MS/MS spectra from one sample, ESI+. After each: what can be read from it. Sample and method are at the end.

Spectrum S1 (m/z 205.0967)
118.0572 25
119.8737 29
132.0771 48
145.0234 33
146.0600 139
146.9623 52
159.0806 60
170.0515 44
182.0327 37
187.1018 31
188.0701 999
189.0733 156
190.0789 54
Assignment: Tryptophan, NC(Cc1c[nH]c2ccccc12)C(=O)O; C11H12N2O2, [M+H]+. No standard was run. (p = 0.94). tR 0.9 min.
Peak formulas, by exact mass: m/z 146.0600 C9H8NO+; m/z 188.0701 C11H10NO2+
Chance of each structure for C11H12N2O2 [M+H]+: 0.94 Tryptophan, NC(Cc1c[nH]c2ccccc12)C(=O)O; 0.06 something else

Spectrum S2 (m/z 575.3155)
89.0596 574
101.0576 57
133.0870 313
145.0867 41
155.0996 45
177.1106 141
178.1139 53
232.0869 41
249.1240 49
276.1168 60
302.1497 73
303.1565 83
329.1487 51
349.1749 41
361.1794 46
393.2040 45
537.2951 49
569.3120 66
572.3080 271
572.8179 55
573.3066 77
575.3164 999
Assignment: Unassigned. tR 2.8 min.

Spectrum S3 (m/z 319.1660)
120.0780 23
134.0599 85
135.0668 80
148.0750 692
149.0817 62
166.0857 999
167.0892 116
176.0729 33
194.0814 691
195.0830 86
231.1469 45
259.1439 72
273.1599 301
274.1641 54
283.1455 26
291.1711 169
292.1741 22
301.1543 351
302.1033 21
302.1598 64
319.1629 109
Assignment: Ion C17H23N2O4+, likely [M+H]+ of C17H22N2O4; structure open. (p = 0.96). tR 2.8 min.
Peak formulas, by exact mass: m/z 134.0599 C8H8NO+; m/z 148.0750 C9H10NO+; m/z 166.0857 C9H12NO2+; m/z 194.0814 C10H12NO3+; m/z 231.1469 C14H19N2O+; m/z 259.1439 C15H19N2O2+; m/z 273.1599 C16H21N2O2+; m/z 291.1711 C16H23N2O3+; m/z 301.1543 C17H21N2O3+; m/z 319.1629 C17H23N2O4+ precursor

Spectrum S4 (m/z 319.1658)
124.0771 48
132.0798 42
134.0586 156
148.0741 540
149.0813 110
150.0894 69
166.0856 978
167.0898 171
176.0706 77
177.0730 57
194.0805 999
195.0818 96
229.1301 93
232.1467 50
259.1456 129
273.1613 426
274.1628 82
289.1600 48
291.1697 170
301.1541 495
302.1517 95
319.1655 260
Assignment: Ion C17H23N2O4+, likely [M+H]+ of C17H22N2O4; structure open. (p = 0.94). tR 2.8 min.
Peak formulas, by exact mass: m/z 132.0798 C9H10N+; m/z 134.0586 C8H8NO+; m/z 149.0813 C6H13O4+; m/z 166.0856 C9H12NO2+; m/z 176.0706 C10H10NO2+; m/z 194.0805 C10H12NO3+; m/z 291.1697 C16H23N2O3+; m/z 301.1541 C17H21N2O3+; m/z 319.1655 C17H23N2O4+ precursor

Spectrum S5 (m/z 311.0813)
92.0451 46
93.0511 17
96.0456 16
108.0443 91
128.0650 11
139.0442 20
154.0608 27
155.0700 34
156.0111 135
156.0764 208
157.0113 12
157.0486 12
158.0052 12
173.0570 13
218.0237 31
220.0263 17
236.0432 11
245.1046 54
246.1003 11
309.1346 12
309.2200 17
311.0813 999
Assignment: Tentative: Sulfadimethoxine (C12H14N4O4S, [M+H]+), COc1cc(NS(=O)(=O)c2ccc(N)cc2)nc(OC)n1, or a close isomer. The spectrum does not separate it from Sulfadoxine (COc1ncnc(NS(=O)(=O)c2ccc(N)cc2)c1OC). tR 2.8 min.
Peak formulas, by exact mass: m/z 108.0443 C6H6NO+; m/z 154.0608 C6H8N3O2+; m/z 155.0700 C8H11O3+; m/z 156.0111 C6H6NO2S+; m/z 156.0764 C6H10N3O2+; m/z 218.0237 C9H6N4OS+•; m/z 311.0813 C12H15N4O4S+ precursor

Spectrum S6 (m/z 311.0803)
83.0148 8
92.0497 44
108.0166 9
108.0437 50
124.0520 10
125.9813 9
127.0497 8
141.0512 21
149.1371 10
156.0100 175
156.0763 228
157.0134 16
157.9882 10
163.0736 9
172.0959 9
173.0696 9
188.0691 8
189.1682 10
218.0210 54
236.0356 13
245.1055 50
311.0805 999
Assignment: Level 3: C12H14N4O4S | [M+H]+ | Sulfadimethoxine or isomer | COc1cc(NS(=O)(=O)c2ccc(N)cc2)nc(OC)n1 Ambiguous: Sulfadoxine (COc1ncnc(NS(=O)(=O)c2ccc(N)cc2)c1OC) fits too. tR 2.9 min.
Peak formulas, by exact mass: m/z 92.0497 C6H6N+; m/z 108.0437 C6H6NO+; m/z 156.0100 C6H6NO2S+; m/z 156.0763 C6H10N3O2+; m/z 218.0210 C6H8N3O4S+; m/z 311.0805 C12H15N4O4S+ precursor

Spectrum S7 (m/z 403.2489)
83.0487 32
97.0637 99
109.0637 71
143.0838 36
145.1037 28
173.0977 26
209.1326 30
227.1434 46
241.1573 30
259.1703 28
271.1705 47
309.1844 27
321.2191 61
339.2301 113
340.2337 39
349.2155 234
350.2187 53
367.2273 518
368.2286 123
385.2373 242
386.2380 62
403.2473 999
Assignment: Ion C24H35O5+, likely [M+H]+ of C24H34O5; structure open. (p = 0.94). tR 3.0 min.
Peak formulas, by exact mass: m/z 83.0487 C5H7O+; m/z 97.0637 C6H9O+; m/z 109.0637 C7H9O+; m/z 209.1326 C16H17+; m/z 227.1434 C16H19O+; m/z 241.1573 C17H21O+; m/z 309.1844 C21H25O2+; m/z 321.2191 C23H29O+; m/z 339.2301 C23H31O2+; m/z 349.2155 C24H29O2+; m/z 367.2273 C24H31O3+; m/z 385.2373 C24H33O4+; m/z 403.2473 C24H35O5+ precursor

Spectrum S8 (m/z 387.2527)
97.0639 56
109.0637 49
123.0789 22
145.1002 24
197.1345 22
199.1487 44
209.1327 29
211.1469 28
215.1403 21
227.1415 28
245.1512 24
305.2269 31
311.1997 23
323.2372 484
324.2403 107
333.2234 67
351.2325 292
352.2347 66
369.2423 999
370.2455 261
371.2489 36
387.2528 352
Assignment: The ion is C24H35O4+. (p = 1.00). tR 3.6 min.
Peak formulas, by exact mass: m/z 97.0639 C6H9O+; m/z 109.0637 C7H9O+; m/z 199.1487 C15H19+; m/z 323.2372 C23H31O+; m/z 351.2325 C24H31O2+; m/z 369.2423 C24H33O3+; m/z 387.2528 C24H35O4+ precursor

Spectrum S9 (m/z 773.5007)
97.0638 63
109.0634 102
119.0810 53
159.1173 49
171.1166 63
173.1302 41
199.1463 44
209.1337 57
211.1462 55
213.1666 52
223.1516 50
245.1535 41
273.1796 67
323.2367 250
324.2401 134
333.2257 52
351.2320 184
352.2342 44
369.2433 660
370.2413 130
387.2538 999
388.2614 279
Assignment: The ion is C48H69O8+. Class: Steroids and steroid derivatives. (p = 0.93). tR 3.6 min.
Peak formulas, by exact mass: m/z 97.0638 C6H9O+; m/z 109.0634 C7H9O+; m/z 171.1166 C13H15+; m/z 199.1463 C15H19+; m/z 211.1462 C16H19+; m/z 245.1535 C16H21O2+; m/z 323.2367 C23H31O+; m/z 333.2257 C17H33O6+; m/z 351.2320 C24H31O2+; m/z 369.2433 C24H33O3+; m/z 387.2538 C24H35O4+; m/z 388.2614 C24H36O4+•

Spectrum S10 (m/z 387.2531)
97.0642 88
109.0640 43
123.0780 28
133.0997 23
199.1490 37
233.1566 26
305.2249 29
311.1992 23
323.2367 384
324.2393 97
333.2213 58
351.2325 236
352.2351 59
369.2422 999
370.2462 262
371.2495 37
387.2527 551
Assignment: The ion is C24H35O4+. (p = 1.00). tR 3.6 min.
Peak formulas, by exact mass: m/z 97.0642 C6H9O+; m/z 109.0640 C7H9O+; m/z 323.2367 C23H31O+; m/z 333.2213 C24H29O+; m/z 351.2325 C24H31O2+; m/z 369.2422 C24H33O3+; m/z 387.2527 C24H35O4+ precursor

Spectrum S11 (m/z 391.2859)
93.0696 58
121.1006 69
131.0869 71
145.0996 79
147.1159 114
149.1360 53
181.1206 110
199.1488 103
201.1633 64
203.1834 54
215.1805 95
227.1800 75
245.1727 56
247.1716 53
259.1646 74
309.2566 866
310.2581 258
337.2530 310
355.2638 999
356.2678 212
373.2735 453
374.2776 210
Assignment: Level 3: C24H38O4 | [M+H]+ | 12-Ketolithocholic acid or isomer | CC(CCC(=O)O)C1CCC2C3CCC4CC(O)CCC4(C)C3CC(=O)C12C. tR 3.9 min.
Peak formulas, by exact mass: m/z 145.0996 C11H13+; m/z 201.1633 C15H21+; m/z 227.1800 C17H23+; m/z 309.2566 C23H33+; m/z 337.2530 C24H33O+; m/z 355.2638 C24H35O2+; m/z 373.2735 C24H37O3+

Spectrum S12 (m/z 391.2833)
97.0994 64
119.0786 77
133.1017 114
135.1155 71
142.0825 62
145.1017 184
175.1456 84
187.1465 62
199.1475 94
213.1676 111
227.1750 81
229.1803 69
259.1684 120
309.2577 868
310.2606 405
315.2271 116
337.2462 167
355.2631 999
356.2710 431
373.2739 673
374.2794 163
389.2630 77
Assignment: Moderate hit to 12-Ketolithocholic acid, CC(CCC(=O)O)C1CCC2C3CCC4CC(O)CCC4(C)C3CC(=O)C12C; C24H38O4 as [M+H]+. The formula is firmer than the structure. tR 3.9 min.
Peak formulas, by exact mass: m/z 145.1017 C11H13+; m/z 199.1475 C15H19+; m/z 259.1684 C17H23O2+; m/z 309.2577 C23H33+; m/z 355.2631 C24H35O2+; m/z 356.2710 C24H36O2+•; m/z 373.2739 C24H37O3+

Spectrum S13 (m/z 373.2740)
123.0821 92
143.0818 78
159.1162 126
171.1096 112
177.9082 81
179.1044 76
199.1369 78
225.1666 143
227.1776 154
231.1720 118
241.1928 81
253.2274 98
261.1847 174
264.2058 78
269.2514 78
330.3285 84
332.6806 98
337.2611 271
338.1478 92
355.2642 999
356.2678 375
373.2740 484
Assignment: The ion is C24H37O3+. (p = 0.99). tR 4.1 min.
Peak formulas, by exact mass: m/z 159.1162 C12H15+; m/z 227.1776 C17H23+; m/z 231.1720 C16H23O+; m/z 241.1928 C18H25+; m/z 261.1847 C17H25O2+; m/z 355.2642 C24H35O2+; m/z 373.2740 C24H37O3+ precursor

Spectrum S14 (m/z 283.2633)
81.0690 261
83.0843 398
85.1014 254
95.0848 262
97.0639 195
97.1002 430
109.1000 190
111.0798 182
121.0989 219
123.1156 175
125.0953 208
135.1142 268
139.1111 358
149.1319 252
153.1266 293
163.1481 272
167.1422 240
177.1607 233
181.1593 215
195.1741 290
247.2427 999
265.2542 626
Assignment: The ion is C18H35O2+. (p = 1.00). tR 5.5 min.
Peak formulas, by exact mass: m/z 81.0690 C6H9+; m/z 83.0843 C6H11+; m/z 85.1014 C6H13+; m/z 95.0848 C7H11+; m/z 97.0639 C6H9O+; m/z 97.1002 C7H13+; m/z 109.1000 C8H13+; m/z 111.0798 C7H11O+; m/z 123.1156 C9H15+; m/z 125.0953 C8H13O+; m/z 139.1111 C9H15O+; m/z 149.1319 C11H17+; m/z 153.1266 C10H17O+; m/z 167.1422 C11H19O+; m/z 195.1741 C13H23O+; m/z 247.2427 C18H31+

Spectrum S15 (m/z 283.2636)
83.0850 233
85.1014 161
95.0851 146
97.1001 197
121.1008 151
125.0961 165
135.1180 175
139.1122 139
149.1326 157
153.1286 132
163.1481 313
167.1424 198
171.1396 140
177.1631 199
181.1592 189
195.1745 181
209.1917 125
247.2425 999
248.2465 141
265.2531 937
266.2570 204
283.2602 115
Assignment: The ion is C18H35O2+. (p = 1.00). tR 5.5 min.
Peak formulas, by exact mass: m/z 83.0850 C6H11+; m/z 85.1014 C6H13+; m/z 95.0851 C7H11+; m/z 97.1001 C7H13+; m/z 121.1008 C9H13+; m/z 125.0961 C8H13O+; m/z 139.1122 C9H15O+; m/z 149.1326 C11H17+; m/z 167.1424 C11H19O+; m/z 181.1592 C12H21O+; m/z 195.1745 C13H23O+; m/z 247.2425 C18H31+; m/z 265.2531 C18H33O+; m/z 283.2602 C18H35O2+ precursor

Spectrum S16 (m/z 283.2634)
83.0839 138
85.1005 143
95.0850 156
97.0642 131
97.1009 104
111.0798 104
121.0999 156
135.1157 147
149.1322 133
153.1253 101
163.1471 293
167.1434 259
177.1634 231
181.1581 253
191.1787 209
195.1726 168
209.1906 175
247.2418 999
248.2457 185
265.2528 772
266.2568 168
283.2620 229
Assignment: The ion is C18H35O2+. (p = 1.00). tR 5.5 min.
Peak formulas, by exact mass: m/z 85.1005 C6H13+; m/z 95.0850 C7H11+; m/z 97.0642 C6H9O+; m/z 97.1009 C7H13+; m/z 111.0798 C7H11O+; m/z 121.0999 C9H13+; m/z 135.1157 C10H15+; m/z 149.1322 C11H17+; m/z 167.1434 C11H19O+; m/z 181.1581 C12H21O+; m/z 195.1726 C13H23O+; m/z 209.1906 C14H25O+; m/z 247.2418 C18H31+; m/z 265.2528 C18H33O+; m/z 283.2620 C18H35O2+ precursor

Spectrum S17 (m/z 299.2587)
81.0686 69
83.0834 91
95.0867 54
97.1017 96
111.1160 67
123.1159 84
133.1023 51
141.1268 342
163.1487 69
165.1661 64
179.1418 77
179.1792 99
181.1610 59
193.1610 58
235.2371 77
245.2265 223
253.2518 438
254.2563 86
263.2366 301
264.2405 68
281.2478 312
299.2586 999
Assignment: The ion is C18H35O3+. (p = 1.00). tR 5.7 min.
Peak formulas, by exact mass: m/z 81.0686 C6H9+; m/z 97.1017 C7H13+; m/z 111.1160 C8H15+; m/z 123.1159 C9H15+; m/z 141.1268 C9H17O+; m/z 179.1792 C13H23+; m/z 245.2265 C18H29+; m/z 253.2518 C17H33O+; m/z 263.2366 C18H31O+; m/z 281.2478 C18H33O2+; m/z 299.2586 C18H35O3+ precursor

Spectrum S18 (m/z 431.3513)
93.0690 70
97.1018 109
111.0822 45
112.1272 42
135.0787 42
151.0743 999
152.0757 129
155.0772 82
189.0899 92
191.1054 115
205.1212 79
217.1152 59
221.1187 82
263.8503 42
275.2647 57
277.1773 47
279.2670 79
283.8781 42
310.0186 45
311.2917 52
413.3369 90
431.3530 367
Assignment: The ion is C28H47O3+. (p = 0.98). tR 5.8 min.
Peak formulas, by exact mass: m/z 93.0690 C7H9+; m/z 97.1018 C7H13+; m/z 151.0743 C9H11O2+; m/z 189.0899 C12H13O2+; m/z 191.1054 C12H15O2+; m/z 205.1212 C13H17O2+; m/z 277.1773 C17H25O3+; m/z 279.2670 C19H35O+; m/z 311.2917 C20H39O2+; m/z 431.3530 C28H47O3+ precursor

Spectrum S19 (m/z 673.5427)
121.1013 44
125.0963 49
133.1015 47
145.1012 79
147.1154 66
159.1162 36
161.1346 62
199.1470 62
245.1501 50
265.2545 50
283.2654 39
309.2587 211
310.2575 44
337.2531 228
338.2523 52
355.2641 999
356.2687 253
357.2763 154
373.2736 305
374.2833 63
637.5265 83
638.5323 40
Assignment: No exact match. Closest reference: *OC1CCC2(C)C(C1)CC(O)C1C2CC(O)C2(C)C(C(C)CCC(=O)O)CCC12 with * = one 22:2 acyl chain ([M+H]+ 727.5871), shifted by -54.0470 (-C4H6). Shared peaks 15, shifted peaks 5. Likely C42H72O6, observed as [M+H]+. The scaffold is a hypothesis. tR 8.2 min.
Peak formulas, by exact mass: m/z 121.1013 C9H13+; m/z 145.1012 C11H13+; m/z 147.1154 C11H15+; m/z 159.1162 C12H15+; m/z 199.1470 C15H19+; m/z 337.2531 C24H33O+; m/z 355.2641 C24H35O2+; m/z 373.2736 C24H37O3+

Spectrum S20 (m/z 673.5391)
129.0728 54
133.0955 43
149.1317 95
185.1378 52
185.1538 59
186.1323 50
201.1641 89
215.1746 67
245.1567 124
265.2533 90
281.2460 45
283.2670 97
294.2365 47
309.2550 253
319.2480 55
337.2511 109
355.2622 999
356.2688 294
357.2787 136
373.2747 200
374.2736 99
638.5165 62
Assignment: Ion C42H73O6+, likely [M+H]+ of C42H72O6; structure open. (p = 0.93). tR 8.3 min.
Peak formulas, by exact mass: m/z 149.1317 C11H17+; m/z 185.1538 C11H21O2+; m/z 201.1641 C15H21+; m/z 265.2533 C18H33O+; m/z 281.2460 C18H33O2+; m/z 309.2550 C23H33+; m/z 319.2480 C17H35O5+; m/z 337.2511 C24H33O+; m/z 355.2622 C24H35O2+; m/z 356.2688 C24H36O2+•; m/z 357.2787 C24H37O2+; m/z 373.2747 C24H37O3+
Chance of each structure for C42H72O6 [M+H]+: 0.06 CCCCCCC(O)CCCCCCCCCCC(=O)OC1CCC2(C)C(CCC3C2CC(=O)C2(C)C(C(C)CCC(=O)O)CCC32)C1 (in silico); 0.04 CCCCCCCCC=CCCCCCCCC(=O)OC1CCC2(C)C(C1)CC(O)C1C2CC(O)C2(C)C(C(C)CCC(=O)O)CCC12; 0.03 CCCCCCC(O)CCCCCCCCCCC(=O)OC1CCC2(C)C(C1)C(=O)CC1C2CCC2(C)C(C(C)CCC(=O)O)CCC12 (in silico); 0.03 CCCCCCC(CCCCCCCCCCC(=O)O)OC(=O)CCC(C)C1CCC2C3CCC4CC(O)CCC4(C)C3CC(=O)C12C (in silico); 0.84 something else

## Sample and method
Source: Homo sapiens
Acquired on: maXis
Sample metadata: extract: methanol-water (1:1); material: feces; clinical group: healthy; method: reverse phase C18, ESI positive, maXis II
Study: twin study
Keywords: fecal, NAFLD, twins
